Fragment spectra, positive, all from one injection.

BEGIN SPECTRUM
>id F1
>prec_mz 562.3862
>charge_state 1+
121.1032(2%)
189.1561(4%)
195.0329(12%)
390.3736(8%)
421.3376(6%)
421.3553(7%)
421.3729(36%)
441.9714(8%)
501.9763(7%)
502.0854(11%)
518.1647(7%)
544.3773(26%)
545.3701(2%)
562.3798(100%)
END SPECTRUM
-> LPE 24:2, C29H56NO7P, [M+H]+; lysophosphatidylethanolamine by its class-specific fragments. tR 3.8 min.
Peak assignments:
390.3736 C26H48NO+
544.3773 C29H55NO6P+

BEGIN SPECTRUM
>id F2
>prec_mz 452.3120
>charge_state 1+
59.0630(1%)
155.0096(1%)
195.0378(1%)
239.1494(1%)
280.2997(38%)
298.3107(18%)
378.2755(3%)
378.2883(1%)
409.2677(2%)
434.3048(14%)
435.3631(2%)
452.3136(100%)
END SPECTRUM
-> C22H46NO6P, [M+H]+: LPE O-17:1 or an isomer (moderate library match). Belongs to ether lysophosphatidylethanolamine. tR 2.5 min.
Peak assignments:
155.0096 C3H8O5P+
280.2997 C19H38N+
298.3107 C19H40NO+
378.2755 C19H41NO4P+
452.3136 C22H47NO6P+ precursor

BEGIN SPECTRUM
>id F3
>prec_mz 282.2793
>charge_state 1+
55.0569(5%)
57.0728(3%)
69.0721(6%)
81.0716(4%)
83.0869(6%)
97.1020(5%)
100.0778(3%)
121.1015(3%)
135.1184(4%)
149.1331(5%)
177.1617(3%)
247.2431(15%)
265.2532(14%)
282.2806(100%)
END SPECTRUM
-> Likely formula C18H35NO ([M+H]+, ion C18H36NO+). Likely class: Fatty Acyls. Confidence 0.90. tR 2.8 min.
Peak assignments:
83.0869 C6H11+
97.1020 C7H13+
121.1015 C9H13+
149.1331 C11H17+
247.2431 C18H31+
265.2532 C18H33O+
282.2806 C18H36NO+ precursor

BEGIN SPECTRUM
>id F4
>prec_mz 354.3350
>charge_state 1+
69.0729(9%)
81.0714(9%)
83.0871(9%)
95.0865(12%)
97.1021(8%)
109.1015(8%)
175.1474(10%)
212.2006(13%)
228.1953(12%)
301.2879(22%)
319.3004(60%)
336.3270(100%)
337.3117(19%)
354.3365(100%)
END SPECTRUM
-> The ion is C22H44NO2+. Confidence 1.00. tR 2.7 min.
Peak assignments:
95.0865 C7H11+
97.1021 C7H13+
109.1015 C8H13+
175.1474 C13H19+
212.2006 C13H26NO+
228.1953 C13H26NO2+
301.2879 C22H37+
319.3004 C22H39O+
336.3270 C22H42NO+
337.3117 C22H41O2+
354.3365 C22H44NO2+ precursor

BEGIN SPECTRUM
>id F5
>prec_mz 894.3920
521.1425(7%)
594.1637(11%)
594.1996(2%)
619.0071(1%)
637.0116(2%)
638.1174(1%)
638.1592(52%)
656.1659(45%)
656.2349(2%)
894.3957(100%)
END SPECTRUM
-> No confident match or formula. tR 2.3 min.

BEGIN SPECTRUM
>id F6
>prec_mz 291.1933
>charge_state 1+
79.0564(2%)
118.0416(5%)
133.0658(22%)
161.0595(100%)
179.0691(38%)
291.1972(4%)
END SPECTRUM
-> Putatively Octinoxate (C18H26O3, [M+H]+): CCCCC(CC)COC(=O)C=Cc1ccc(OC)cc1. Class: Cinnamic acids and derivatives. tR 2.2 min.
Peak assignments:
133.0658 C9H9O+ from *C=Cc1ccc(OC)cc1
161.0595 C10H9O2+ from *C(=O)C=Cc1ccc(OC)cc1
291.1972 C18H27O3+ precursor

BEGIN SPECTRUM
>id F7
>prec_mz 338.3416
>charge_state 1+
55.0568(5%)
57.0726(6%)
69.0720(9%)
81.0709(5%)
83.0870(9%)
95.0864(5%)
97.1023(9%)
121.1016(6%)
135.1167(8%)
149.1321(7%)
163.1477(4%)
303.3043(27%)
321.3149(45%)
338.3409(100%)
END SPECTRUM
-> C22H43NO, seen as [M+H]+: FA 22:1 amide. tR 4.5 min.
Peak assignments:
81.0709 C6H9+
83.0870 C6H11+
95.0864 C7H11+
97.1023 C7H13+
121.1016 C9H13+
135.1167 C10H15+
149.1321 C11H17+
163.1477 C12H19+
303.3043 C22H39+
321.3149 C22H41O+
338.3409 C22H44NO+ precursor

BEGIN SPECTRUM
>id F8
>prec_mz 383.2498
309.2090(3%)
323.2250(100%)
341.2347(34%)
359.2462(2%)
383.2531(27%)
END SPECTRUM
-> No confident match or formula. tR 3.2 min.

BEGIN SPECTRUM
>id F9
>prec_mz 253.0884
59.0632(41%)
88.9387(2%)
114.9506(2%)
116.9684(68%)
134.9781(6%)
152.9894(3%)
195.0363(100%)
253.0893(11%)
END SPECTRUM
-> Unassigned. tR 2.9 min.

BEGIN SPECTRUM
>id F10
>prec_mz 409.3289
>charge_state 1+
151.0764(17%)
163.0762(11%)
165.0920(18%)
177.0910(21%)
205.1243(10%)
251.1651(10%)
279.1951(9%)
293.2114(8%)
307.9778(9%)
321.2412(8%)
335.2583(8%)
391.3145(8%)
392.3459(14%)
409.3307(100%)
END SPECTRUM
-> Tentative composition C25H45O4+. Confidence 0.54. tR 2.1 min.
Peak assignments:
151.0764 C9H11O2+
163.0762 C10H11O2+
165.0920 C10H13O2+
177.0910 C11H13O2+
205.1243 C13H17O2+
251.1651 C15H23O3+
279.1951 C17H27O3+
293.2114 C18H29O3+
321.2412 C20H33O3+
335.2583 C21H35O3+
409.3307 C25H45O4+ precursor

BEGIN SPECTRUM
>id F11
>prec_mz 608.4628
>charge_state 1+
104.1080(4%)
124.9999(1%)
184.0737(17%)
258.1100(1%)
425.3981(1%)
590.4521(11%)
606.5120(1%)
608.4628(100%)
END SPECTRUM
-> LPC 24:0, C32H66NO7P, [M+H]+; lysophosphatidylcholine by its class-specific fragments. tR 5.0 min.
Peak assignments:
104.1080 C5H14NO+
124.9999 C2H6O4P+
184.0737 C5H15NO4P+
425.3981 C27H53O3+
590.4521 C32H65NO6P+
608.4628 C32H67NO7P+ precursor

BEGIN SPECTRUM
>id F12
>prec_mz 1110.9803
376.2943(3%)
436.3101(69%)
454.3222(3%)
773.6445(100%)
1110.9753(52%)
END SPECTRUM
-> No confident match or formula. tR 4.6 min.

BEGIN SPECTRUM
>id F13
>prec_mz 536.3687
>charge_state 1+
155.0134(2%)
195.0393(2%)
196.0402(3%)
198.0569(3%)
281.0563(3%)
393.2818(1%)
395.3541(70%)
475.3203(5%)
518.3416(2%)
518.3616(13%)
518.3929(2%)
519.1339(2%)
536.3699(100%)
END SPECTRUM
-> LPE 22:1, C27H54NO7P, [M+H]+; lysophosphatidylethanolamine by its class-specific fragments. tR 3.6 min.
Peak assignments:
395.3541 C25H47O3+
475.3203 C25H48O6P+
518.3616 C27H53NO6P+
536.3699 C27H55NO7P+ precursor

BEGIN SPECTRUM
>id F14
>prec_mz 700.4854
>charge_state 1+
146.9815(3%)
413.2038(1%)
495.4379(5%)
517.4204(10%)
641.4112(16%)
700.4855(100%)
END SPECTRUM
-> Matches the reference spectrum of PC 28:0: C36H72NO8P, ion [M+Na]+. tR 5.2 min.
Peak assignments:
146.9815 C2H5NaO4P+
495.4379 C29H60NaO4+
700.4855 C36H72NNaO8P+ precursor

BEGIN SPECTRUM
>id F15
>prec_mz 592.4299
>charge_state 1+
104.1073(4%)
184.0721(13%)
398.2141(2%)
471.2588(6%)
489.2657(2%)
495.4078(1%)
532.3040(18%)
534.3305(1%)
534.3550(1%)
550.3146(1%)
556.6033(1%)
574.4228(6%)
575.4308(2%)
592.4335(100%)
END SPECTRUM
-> [M+H]+ of LPC 23:1, C31H62NO7P (rule-based lipid annotation). tR 3.9 min.
Peak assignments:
104.1073 C5H14NO+
184.0721 C9H12O4+•
534.3550 C27H53NO7P+
574.4228 C31H61NO6P+
592.4335 C31H63NO7P+ precursor

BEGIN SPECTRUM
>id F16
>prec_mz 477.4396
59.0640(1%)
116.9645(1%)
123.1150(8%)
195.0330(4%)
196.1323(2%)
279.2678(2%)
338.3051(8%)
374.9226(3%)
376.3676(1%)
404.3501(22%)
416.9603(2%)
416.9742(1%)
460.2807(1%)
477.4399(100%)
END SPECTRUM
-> Not annotated. tR 3.9 min.

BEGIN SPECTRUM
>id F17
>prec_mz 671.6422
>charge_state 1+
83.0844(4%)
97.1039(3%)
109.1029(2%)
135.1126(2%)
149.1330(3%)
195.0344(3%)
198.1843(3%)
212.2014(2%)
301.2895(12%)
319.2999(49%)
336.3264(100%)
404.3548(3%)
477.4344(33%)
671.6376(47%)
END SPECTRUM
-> The ion is C44H83N2O2+. Confidence 0.98. tR 3.9 min.
Peak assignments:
301.2895 C22H37+
319.2999 C22H39O+
336.3264 C22H42NO+

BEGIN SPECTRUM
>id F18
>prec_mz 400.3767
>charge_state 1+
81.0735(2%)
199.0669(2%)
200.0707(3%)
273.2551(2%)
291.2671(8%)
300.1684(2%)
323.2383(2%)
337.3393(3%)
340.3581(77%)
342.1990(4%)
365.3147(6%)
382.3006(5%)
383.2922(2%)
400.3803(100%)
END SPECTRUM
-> The ion is C24H50NO3+. Confidence 0.97. tR 3.2 min.
Candidates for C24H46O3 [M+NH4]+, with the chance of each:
3-oxotetracosanoic acid, CCCCCCCCCCCCCCCCCCCCCC(=O)CC(=O)O, p=8%
5-oxotetracosanoic acid, CCCCCCCCCCCCCCCCCCCC(=O)CCCC(=O)O, p=3%
something else, p=89%
Peak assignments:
340.3581 C22H46NO+
400.3803 C24H50NO3+ precursor

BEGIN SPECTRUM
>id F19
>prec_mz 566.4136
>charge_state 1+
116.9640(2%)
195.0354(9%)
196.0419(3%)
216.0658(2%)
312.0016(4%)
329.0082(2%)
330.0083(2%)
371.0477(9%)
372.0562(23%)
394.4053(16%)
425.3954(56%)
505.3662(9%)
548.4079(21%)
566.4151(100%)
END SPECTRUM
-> [M+H]+ of LPE 24:0, C29H60NO7P (rule-based lipid annotation). tR 5.3 min.
Peak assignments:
394.4053 C26H52NO+
505.3662 C27H54O6P+
548.4079 C29H59NO6P+
566.4151 C29H61NO7P+ precursor

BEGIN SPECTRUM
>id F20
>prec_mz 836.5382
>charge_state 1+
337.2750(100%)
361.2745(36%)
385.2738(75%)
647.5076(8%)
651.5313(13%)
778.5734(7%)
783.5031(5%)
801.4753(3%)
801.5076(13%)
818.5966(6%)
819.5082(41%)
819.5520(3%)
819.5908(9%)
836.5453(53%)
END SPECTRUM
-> Likely formula C46H75O10P ([M+NH4]+, ion C46H79NO10P+). Likely class: Glycerophospholipids. Confidence 0.97. tR 4.9 min.
Peak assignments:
337.2750 C21H37O3+
361.2745 C23H37O3+
783.5031 C46H72O8P+
801.5076 C46H74O9P+
836.5453 C46H79NO10P+ precursor

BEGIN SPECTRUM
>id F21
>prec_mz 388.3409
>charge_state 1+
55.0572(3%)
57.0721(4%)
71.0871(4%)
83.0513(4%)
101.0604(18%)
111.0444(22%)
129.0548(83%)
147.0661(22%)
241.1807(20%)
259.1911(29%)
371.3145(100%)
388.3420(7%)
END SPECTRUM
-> The ion is C22H46NO4+. Likely class: Fatty Acyls. Confidence 1.00. tR 3.5 min.
Peak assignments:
101.0604 C5H9O2+
111.0444 C6H7O2+
129.0548 C6H9O3+
147.0661 C6H11O4+
259.1911 C14H27O4+
371.3145 C22H43O4+
388.3420 C22H46NO4+ precursor

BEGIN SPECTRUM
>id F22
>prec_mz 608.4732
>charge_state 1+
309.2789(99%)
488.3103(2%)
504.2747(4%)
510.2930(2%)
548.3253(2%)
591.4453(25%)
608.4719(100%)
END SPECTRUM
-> Likely formula C32H62O9 ([M+NH4]+, ion C32H66NO9+). Likely class: Fatty Acyls. Confidence 0.99. tR 3.0 min.
Candidates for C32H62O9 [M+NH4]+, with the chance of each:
CCCCCCCCC=CCCCCCCCC(=O)OCCOCCOCCOCCOCCOCCOCCO (in silico), p=16%
something else, p=84%
Peak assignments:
309.2789 C20H37O2+
591.4453 C32H63O9+
608.4719 C32H66NO9+ precursor

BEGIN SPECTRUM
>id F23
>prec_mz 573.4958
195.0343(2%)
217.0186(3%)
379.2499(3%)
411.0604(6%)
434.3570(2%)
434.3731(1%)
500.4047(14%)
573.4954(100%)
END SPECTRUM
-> Not annotated. tR 4.4 min.

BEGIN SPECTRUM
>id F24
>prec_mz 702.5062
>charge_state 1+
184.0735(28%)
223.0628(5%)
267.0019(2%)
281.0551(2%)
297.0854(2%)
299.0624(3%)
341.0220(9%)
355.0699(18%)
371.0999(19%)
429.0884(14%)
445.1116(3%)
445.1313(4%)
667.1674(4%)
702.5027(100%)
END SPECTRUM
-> Level 3: PC 30:2 | C38H72NO8P | [M+H]+. tR 5.0 min.
Peak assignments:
184.0735 C5H15NO4P+
223.0628 C14H9NO2+•
702.5027 C38H73NO8P+ precursor

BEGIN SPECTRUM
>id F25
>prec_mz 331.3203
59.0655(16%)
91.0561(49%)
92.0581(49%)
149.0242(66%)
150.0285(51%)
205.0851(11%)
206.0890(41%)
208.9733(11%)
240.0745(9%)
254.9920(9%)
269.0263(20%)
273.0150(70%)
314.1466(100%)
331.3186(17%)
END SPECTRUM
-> Unassigned. tR 4.0 min.

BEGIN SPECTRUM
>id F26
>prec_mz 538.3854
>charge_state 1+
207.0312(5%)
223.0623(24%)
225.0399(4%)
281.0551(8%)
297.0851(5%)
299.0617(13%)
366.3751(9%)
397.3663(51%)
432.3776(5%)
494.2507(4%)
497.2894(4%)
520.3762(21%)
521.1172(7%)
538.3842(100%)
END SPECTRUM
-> [M+H]+ of LPE 22:0, C27H56NO7P (rule-based lipid annotation). tR 4.4 min.
Peak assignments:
366.3751 C24H48NO+
397.3663 C25H49O3+
520.3762 C27H55NO6P+
538.3842 C27H57NO7P+ precursor

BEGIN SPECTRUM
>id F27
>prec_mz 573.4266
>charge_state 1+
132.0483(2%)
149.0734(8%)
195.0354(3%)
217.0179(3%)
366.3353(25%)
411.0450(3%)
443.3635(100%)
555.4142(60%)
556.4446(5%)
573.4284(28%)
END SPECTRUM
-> Likely formula C31H60N2O5S ([M+H]+, ion C31H61N2O5S+). Likely class: Fatty Acyls. Confidence 0.95. tR 5.0 min.
Candidates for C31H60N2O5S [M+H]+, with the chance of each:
CCCCCCCCCCCCCCCCCCCC(=O)SCCNC(=O)CCNC(=O)C(O)C(C)(C)CO (in silico), p=21%
something else, p=79%
Peak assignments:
149.0734 C5H13N2OS+
366.3353 C23H44NO2+
443.3635 C28H47N2O2+
573.4284 C31H61N2O5S+ precursor

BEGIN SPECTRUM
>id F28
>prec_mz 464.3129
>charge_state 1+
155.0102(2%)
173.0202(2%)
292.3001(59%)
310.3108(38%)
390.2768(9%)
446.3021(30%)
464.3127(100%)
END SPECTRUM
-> The ion is C23H47NO6P+. Likely class: Glycerophospholipids. Confidence 1.00. tR 2.1 min.
Peak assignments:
292.3001 C20H38N+
310.3108 C20H40NO+
390.2768 C20H41NO4P+
446.3021 C23H45NO5P+
464.3127 C23H47NO6P+ precursor

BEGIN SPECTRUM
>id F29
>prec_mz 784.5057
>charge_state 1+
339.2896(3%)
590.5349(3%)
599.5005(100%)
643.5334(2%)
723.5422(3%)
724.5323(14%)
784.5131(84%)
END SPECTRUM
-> phosphatidylserine; PS 36:4; C42H74NO10P; [M+H]+. tR 5.3 min.

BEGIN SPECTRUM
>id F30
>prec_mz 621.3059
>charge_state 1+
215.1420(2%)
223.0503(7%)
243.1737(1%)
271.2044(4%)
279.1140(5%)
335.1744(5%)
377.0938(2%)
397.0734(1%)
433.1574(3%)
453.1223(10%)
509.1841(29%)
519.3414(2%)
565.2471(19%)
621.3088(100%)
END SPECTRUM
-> Likely formula C33H50O7P2 ([M+H]+, ion C33H51O7P2+). Likely class: Benzene and substituted derivatives. Confidence 0.93. tR 4.8 min.
Candidates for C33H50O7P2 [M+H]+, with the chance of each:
CC(C)(C)c1ccc(OP2OCC3(CO2)COP(=O)(Oc2ccc(C(C)(C)C)cc2C(C)(C)C)OC3)c(C(C)(C)C)c1, p=30%
CC(C)(C)c1ccc(OP2(=O)OCC3(CO2)COP(=O)(c2ccc(C(C)(C)C)cc2C(C)(C)C)OC3)c(C(C)(C)C)c1 (in silico), p=4%
something else, p=66%
Peak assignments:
215.1420 C15H19O+
223.0503 C4H17O6P2+
271.2044 C19H27O+
335.1744 C12H33O6P2+
377.0938 C15H23O7P2+
433.1574 C19H31O7P2+
453.1223 C21H27O7P2+
509.1841 C25H35O7P2+
565.2471 C29H43O7P2+
621.3088 C33H51O7P2+ precursor

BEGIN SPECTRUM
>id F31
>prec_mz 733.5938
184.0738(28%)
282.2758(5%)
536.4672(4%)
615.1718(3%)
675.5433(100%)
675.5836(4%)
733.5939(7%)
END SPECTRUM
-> Unassigned. tR 5.1 min.

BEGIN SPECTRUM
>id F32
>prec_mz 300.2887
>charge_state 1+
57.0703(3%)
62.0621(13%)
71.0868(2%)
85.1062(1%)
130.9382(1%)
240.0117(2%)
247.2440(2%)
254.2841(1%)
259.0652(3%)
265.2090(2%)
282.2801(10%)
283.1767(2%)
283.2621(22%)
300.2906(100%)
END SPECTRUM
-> Likely formula C18H37NO2 ([M+H]+, ion C18H38NO2+). Likely class: Organonitrogen compounds. Confidence 0.97. tR 2.4 min.
Candidates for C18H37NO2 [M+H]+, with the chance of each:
Palmitoylethanolamide, CCCCCCCCCCCCCCCC(=O)NCCO, p=30%
2-aminoethyl hexadecanoate, CCCCCCCCCCCCCCCC(=O)OCCN, p=5%
something else, p=65%
Peak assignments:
57.0703 C4H9+
71.0868 C5H11+
247.2440 C18H31+
254.2841 C17H36N+
282.2801 C18H36NO+
283.2621 C18H35O2+
300.2906 C18H38NO2+ precursor

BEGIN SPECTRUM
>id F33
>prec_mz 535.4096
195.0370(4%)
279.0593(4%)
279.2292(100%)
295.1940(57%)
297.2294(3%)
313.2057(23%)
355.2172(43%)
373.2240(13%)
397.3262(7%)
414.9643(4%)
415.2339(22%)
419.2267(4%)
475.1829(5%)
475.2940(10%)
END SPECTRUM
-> No confident match or formula. tR 2.3 min.

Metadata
Organism: Mus musculus
Material: Sciatic Nerve
Health: control
Genotype: db/m control
Method: positive ion mode
Study: Metabolomics Workbench ST000667 - GNPS - Diabetic Microvascular Plasma/Tissue Comparison
Tags: Metabolomics Workbench, ST000667, MS analysis
